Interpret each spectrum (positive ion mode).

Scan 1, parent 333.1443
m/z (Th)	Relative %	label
51.0233	8	C4H3+
53.0389	18	C4H5+
55.0182	9	C3H3O+
65.0388	19	C5H5+
91.0541	25	C7H7+
95.0492	9	C6H7O+
96.0445	10	C5H6NO+
110.0606	6	C6H8NO+
136.0757	6	C8H10NO+
148.0767	17	C9H10NO+
162.0913	8	C10H12NO+
174.0918	23	C11H12NO+
191.0814	46	C10H11N2O2+
215.1169	7
216.1017	9	C13H14NO2+
231.1144	6
315.1332	17	C17H19N2O4+ (H2O lost)
333.1449	100	precursor
ID: Ion formula C17H21N2O5+; adduct and structure open. (p = 0.94). RT = 7.1 min.
Possible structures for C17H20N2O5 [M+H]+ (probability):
  0.15 Cc1ccc2c(c1)N1C(=O)OCC1CCN(C(=O)CCC(=O)O)C2
  0.85 other

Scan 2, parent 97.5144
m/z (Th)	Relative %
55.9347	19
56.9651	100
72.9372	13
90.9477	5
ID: Not annotated. RT = 7.3 min

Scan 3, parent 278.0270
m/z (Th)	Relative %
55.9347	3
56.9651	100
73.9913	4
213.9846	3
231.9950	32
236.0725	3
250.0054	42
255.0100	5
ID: No confident match or formula. RT = 7.4 min

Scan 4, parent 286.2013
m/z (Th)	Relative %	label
55.0546	12	C4H7+
58.0655	3
60.0811	14	C3H10N+
83.0854	2
85.0284	100	C4H5O2+
227.1273	4
286.2013	36	precursor
ID: CAR 8:1, C15H27NO4, [M+H]+; acylcarnitine by its class-specific fragments. RT = 7.4 min

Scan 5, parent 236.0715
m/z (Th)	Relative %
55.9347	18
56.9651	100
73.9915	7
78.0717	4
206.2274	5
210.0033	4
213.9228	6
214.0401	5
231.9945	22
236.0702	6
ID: No annotation. RT = 7.7 min

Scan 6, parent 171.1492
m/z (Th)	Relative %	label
53.0026	12	C3HO+
55.0546	85	C4H7+
55.9347	65
56.9651	16
60.9579	10
69.0700	14	C5H9+
71.9294	43
72.0444	100	C3H6NO+ (C6H13N lost)
72.9372	17
83.0854	17	C6H11+ (C3H8N2O lost)
89.0709	47	C3H9N2O+ (C6H10 lost)
90.9477	12
97.0078	22
107.9503	14
125.9609	22
130.9663	11
148.9772	29
171.1489	37	precursor
ID: C9H19N2O+; most likely C9H18N2O as [M+H]+. No structure assigned. (p = 0.94). RT = 7.7 min.
Possible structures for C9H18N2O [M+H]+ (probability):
  0.31 3-Cyclohexyl-1,1-dimethylurea, CN(C)C(=O)NC1CCCCC1
  0.03 N,N,4,4,6-pentamethyl-5,6-dihydro-1,3-oxazin-2-amine, CC1CC(C)(C)N=C(N(C)C)O1
  0.66 other

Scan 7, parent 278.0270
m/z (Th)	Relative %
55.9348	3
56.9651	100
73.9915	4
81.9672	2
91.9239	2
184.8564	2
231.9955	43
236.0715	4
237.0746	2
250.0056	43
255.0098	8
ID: Not annotated. RT = 7.8 min

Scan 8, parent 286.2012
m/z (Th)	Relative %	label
55.0546	6	C4H7+
60.0811	12	C3H10N+
85.0285	100	C4H5O2+
139.1306	3
208.0498	3
229.9743	3
286.2008	42	precursor
ID: Ion formula C15H28NO4+; adduct and structure open. Class: Fatty Acyls. (p = 1.00). RT = 8.0 min

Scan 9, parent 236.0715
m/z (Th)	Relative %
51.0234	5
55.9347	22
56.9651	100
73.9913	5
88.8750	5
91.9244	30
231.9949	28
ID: Unassigned. RT = 8.1 min

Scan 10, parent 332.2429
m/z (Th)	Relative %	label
58.0654	3
60.0812	16	C3H10N+
69.0700	4
85.0284	100	C4H5O2+
144.1022	2
218.8963	2
332.2430	47	precursor
ID: Fragments are those of a acylcarnitine. Mass fits CAR 10:0;O, C17H33NO5, as [M+H]+. RT = 8.3 min

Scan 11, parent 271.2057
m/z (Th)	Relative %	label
51.0233	36	C4H3+
53.0389	26	C4H5+
56.9650	19
65.0389	42	C5H5+
67.0543	25	C5H7+
79.0542	13	C6H7+
81.0699	15	C6H9+
91.0543	39	C7H7+
93.0699	27	C7H9+
95.0491	14	C6H7O+
95.0858	14	C7H11+
97.0647	53	C6H9O+
105.0701	13	C8H9+
107.0851	12	C8H11+
119.0859	12	C9H11+
128.0617	14	C10H8+•
253.1946	44	C19H25+ (H2O lost)
271.2058	100	precursor
ID: Ion formula C19H27O+; adduct and structure open. Class: Steroids and steroid derivatives. (p = 1.00). RT = 8.4 min.
Possible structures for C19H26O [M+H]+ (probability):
  0.26 CC12CCC3C(C=CC4=CCCCC43C)C1CCC2=O
  0.74 other

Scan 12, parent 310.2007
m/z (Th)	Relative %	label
55.0547	3
56.9650	3
57.0338	4
58.0655	3
60.0811	5	C3H10N+
79.0542	4	C6H7+
85.0284	100	C4H5O2+
91.0544	2
93.0698	4	C7H9+
149.0965	3
251.1254	10
310.2019	40	precursor
ID: Ion formula C17H28NO4+; adduct and structure open. Class: Fatty Acyls. (p = 0.94). RT = 8.4 min

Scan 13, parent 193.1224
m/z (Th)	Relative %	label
51.0233	87	C4H3+
53.0026	52	C3HO+
55.0182	34	C3H3O+
55.0545	21	C4H7+
56.9652	26
67.0544	97	C5H7+
79.0543	94	C6H7+
81.0699	84	C6H9+
84.0809	23
91.0542	91	C7H7+
93.0698	24	C7H9+
95.0492	31	C6H7O+ (C6H10O lost)
105.0699	30	C8H9+ (C4H8O2 lost)
107.0492	63	C7H7O+ (C5H10O lost)
147.1168	89	C11H15+ (CH2O2 lost)
157.1010	21	C12H13+ (2 H2O lost)
175.1122	83	C12H15O+ (H2O lost)
193.1224	100	precursor
ID: Formula only (level 4): ion C12H17O2+; adduct uncertain. RT = 8.7 min

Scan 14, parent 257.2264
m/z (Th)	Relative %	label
51.0234	34	C4H3+
53.0023	10
53.0390	10	C4H5+
55.0545	10	C4H7+
65.0389	10	C5H5+
67.0545	26	C5H7+
81.0700	14	C6H9+
83.0856	11	C6H11+
91.0542	11	C7H7+
93.0698	9	C7H9+
95.0856	27	C7H11+
107.0855	11	C8H11+
109.1013	13	C8H13+
121.1014	10	C9H13+
133.1009	9	C10H13+
147.1171	28	C11H15+
161.1334	10	C12H17+ (C7H12 lost)
257.2271	100	precursor
ID: Ion formula C19H29+; adduct and structure open. Class: Steroids and steroid derivatives. (p = 1.00). RT = 8.8 min.
Possible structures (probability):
  0.20 Androstane-3,17-diol, CC12CCC3C(CCC4CC(O)CCC43C)C1CCC2O as [M+H-2H2O]+
  0.12 CC12C=CCC1C1CC=C3CCCCC3(C)C1CC2 as [M+H]+
  0.09 Androstenol, CC12C=CCC1C1CCC3CC(O)CCC3(C)C1CC2 as [M+H-H2O]+
  0.06 CC12CCCC=C1CCC1C2CCC2(C)C(O)CCC12 as [M+H-H2O]+
  0.05 CC12CCCC1C1C(O)C=C3CCCCC3(C)C1CC2 as [M+H-H2O]+
  0.48 other

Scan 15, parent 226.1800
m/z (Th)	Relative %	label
51.0234	7
55.0182	9	C3H3O+
55.0546	98	C4H7+
56.9651	10
57.0702	32	C4H9+
67.0544	26	C5H7+
69.0700	40	C5H9+
79.0543	24	C6H7+
81.0699	32	C6H9+
83.0856	40	C6H11+
90.9765	35
93.0704	16	C7H9+
95.0855	28	C7H11+
107.0856	10	C8H11+
163.1483	19	C12H19+ (CH5NO2 lost)
180.1749	50	C12H22N+ (CH2O2 lost)
181.1585	6	C12H21O+ (CH3NO lost)
226.1801	100	precursor
ID: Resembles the [M+H-H2O]+ spectrum of FA 13:1;O2 (m/z 227.1642); the precursor differs by +HN -O. Ion formula C13H24NO2+. Reads as O replaced by NH (such as acid to amide). The link is tentative. RT = 8.9 min

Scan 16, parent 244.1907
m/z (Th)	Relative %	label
53.0025	5
55.0183	6	C3H3O+
55.0546	35	C4H7+
57.0702	11	C4H9+
67.0544	11	C5H7+
69.0700	16	C5H9+
79.0543	7	C6H7+
81.0700	15	C6H9+
83.0856	16	C6H11+
93.0701	8	C7H9+
95.0856	10	C7H11+
97.0648	4	C6H9O+
97.1011	6
107.0857	6	C8H11+
180.1747	6
208.1695	5	C13H22NO+ (2 H2O lost)
226.1802	100	C13H24NO2+ (H2O lost)
227.1836	13
ID: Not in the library, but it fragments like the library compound (CCCC(C)CC(CN)CC(=O)O) offset by +56.0262 = +C3H4O. Likely C13H25NO3, observed as [M+H]+. The formula is firmer than the structure. RT = 8.9 min

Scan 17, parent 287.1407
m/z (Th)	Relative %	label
50.0154	6
51.0233	27	C4H3+
53.0389	7	C4H5+
56.9651	28
57.0702	100	C4H9+
58.0656	7
95.0491	5	C6H7O+
98.9840	6	H4O4P+
147.1172	6	C11H15+
172.9538	6
175.0153	86	C6H8O4P+
231.0782	67	C10H16O4P+ (C4H8 lost)
232.0827	6
265.7756	6
ID: C14H24O4P+; most likely C14H23O4P as [M+H]+. No structure assigned. (p = 0.98). RT = 9.1 min.
Possible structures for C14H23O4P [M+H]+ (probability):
  0.33 (2,4-ditert-butylphenyl) dihydrogen phosphate, CC(C)(C)c1ccc(OP(=O)(O)O)c(C(C)(C)C)c1
  0.05 (3,5-ditert-butylphenyl) dihydrogen phosphate, CC(C)(C)c1cc(OP(=O)(O)O)cc(C(C)(C)C)c1
  0.62 other

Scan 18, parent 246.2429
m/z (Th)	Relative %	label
55.0547	3	C4H7+
57.0702	23	C4H9+
64.8858	3
70.0653	22
88.0756	18
106.0863	5
124.0870	6
152.8678	3
246.2428	100	precursor
ID: Ion formula C14H32NO2+; adduct and structure open. (p = 1.00). RT = 9.1 min

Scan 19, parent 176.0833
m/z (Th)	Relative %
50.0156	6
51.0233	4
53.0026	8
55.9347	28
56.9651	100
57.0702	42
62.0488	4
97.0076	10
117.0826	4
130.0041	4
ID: Not annotated. RT = 9.2 min

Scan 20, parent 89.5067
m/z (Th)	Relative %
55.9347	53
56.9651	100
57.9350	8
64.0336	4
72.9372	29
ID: No confident match or formula. RT = 9.5 min

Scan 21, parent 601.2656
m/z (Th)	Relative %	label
62.0403	4
68.9120	4
110.9185	5
197.1061	8
203.9626	5
211.1233	6	C14H15N2+
229.1388	4
285.1238	7	C16H17N2O3+
299.1390	100	C17H19N2O3+
300.1431	11
301.1537	21	C17H21N2O3+
303.1325	23	C13H21NO7+•
543.9477	5
ID: C33H37N4O7+; most likely C33H36N4O7 as [M+H]+. No structure assigned. (p = 0.91). RT = 9.5 min

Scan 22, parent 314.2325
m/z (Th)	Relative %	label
55.0546	4
56.9651	4
57.0338	5	C3H5O+
58.0655	4
60.0811	17	C3H10N+
69.0700	4
85.0285	100	C4H5O2+
314.2327	36	precursor
ID: Fragments are those of a acylcarnitine. Mass fits CAR 10:1, C17H31NO4, as [M+H]+. RT = 9.6 min

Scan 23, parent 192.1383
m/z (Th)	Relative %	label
50.0155	5
51.0234	8
53.0025	7
64.0116	5
65.0388	13	C5H5+
72.0445	7	C3H6NO+
91.0543	62	C7H7+ (*c1cccc(C)c1)
109.0648	34	C7H9O+ (C5H9N lost)
119.0492	96	C8H7O+ (*C(=O)c1cccc(C)c1)
120.0525	11
192.1383	100	precursor
ID: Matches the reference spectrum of DEET. Formula C12H17NO, ion [M+H]+, structure CCN(CC)C(=O)c1cccc(C)c1. RT = 9.6 min

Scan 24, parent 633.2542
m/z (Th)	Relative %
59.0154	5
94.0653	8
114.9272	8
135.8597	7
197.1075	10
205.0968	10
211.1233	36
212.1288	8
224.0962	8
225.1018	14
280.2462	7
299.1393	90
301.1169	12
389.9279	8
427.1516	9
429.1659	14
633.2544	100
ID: Not annotated. RT = 9.8 min

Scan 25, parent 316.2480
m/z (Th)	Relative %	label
57.0337	5	C3H5O+
58.0654	4
60.0811	14	C3H10N+
85.0284	100	C4H5O2+
257.1743	4
316.2480	41	precursor
ID: Lipid CAR 10:0 (C17H33NO4, [M+H]+), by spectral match. Branching and the place of the chain on the backbone are not determined. RT = 10.0 min

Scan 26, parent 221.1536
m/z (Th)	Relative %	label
50.0155	25	C4H2+•
51.0234	47	C4H3+
53.0390	26	C4H5+
55.0545	10	C4H7+
56.9651	19
65.0388	10	C5H5+
67.0544	59	C5H7+
79.0543	59	C6H7+
81.0700	30	C6H9+
91.0543	67	C7H7+
93.0699	100	C7H9+
95.0490	31	C6H7O+
95.0855	24	C7H11+
105.0702	9	C8H9+
107.0854	18	C8H11+
119.0855	9	C9H11+
203.1428	9	C14H19O+ (H2O lost)
221.1534	45	precursor
ID: Ion formula C14H21O2+; adduct and structure open. (p = 0.99). RT = 10.0 min

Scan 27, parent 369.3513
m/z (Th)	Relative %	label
53.0390	20	C4H5+
55.0546	36	C4H7+
65.0387	18	C5H5+
67.0544	35	C5H7+
69.0701	20	C5H9+
79.0543	31	C6H7+
81.0699	38	C6H9+
83.0854	16	C6H11+
91.0542	28	C7H7+
93.0701	15	C7H9+
95.0492	17
95.0856	30	C7H11+
105.0700	20	C8H9+
109.1013	27	C8H13+
135.1171	28	C10H15+
147.1169	31	C11H15+
161.1324	22	C12H17+
369.3514	100	precursor
ID: Ion formula C27H45+; adduct and structure open. Class: Steroids and steroid derivatives. (p = 1.00). RT = 10.1 min

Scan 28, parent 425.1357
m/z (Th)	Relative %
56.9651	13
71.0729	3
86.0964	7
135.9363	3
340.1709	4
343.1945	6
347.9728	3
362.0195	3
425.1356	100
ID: No annotation. RT = 10.2 min

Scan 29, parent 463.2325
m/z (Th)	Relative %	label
55.0546	8	C4H7+
67.0546	7	C5H7+
71.0128	12	C3H3O2+
85.0285	44	C4H5O2+
91.0541	13	C7H7+
95.0129	10	C5H3O2+
103.0544	37	C8H7+
128.0625	13	C10H8+•
141.0185	86	C6H5O4+
163.0746	8	C10H11O2+
165.0908	9	C10H13O2+
191.1068	85	C12H15O2+
205.1220	84	C13H17O2+
217.1216	28	C14H17O2+
254.8940	8
287.2007	100	C19H27O2+
288.2032	12
463.2348	59	precursor
ID: Ion formula C25H35O8+; adduct and structure open. (p = 0.91). RT = 10.3 min

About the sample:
Sample origin: Homo sapiens
Instrument: Q Exactive
This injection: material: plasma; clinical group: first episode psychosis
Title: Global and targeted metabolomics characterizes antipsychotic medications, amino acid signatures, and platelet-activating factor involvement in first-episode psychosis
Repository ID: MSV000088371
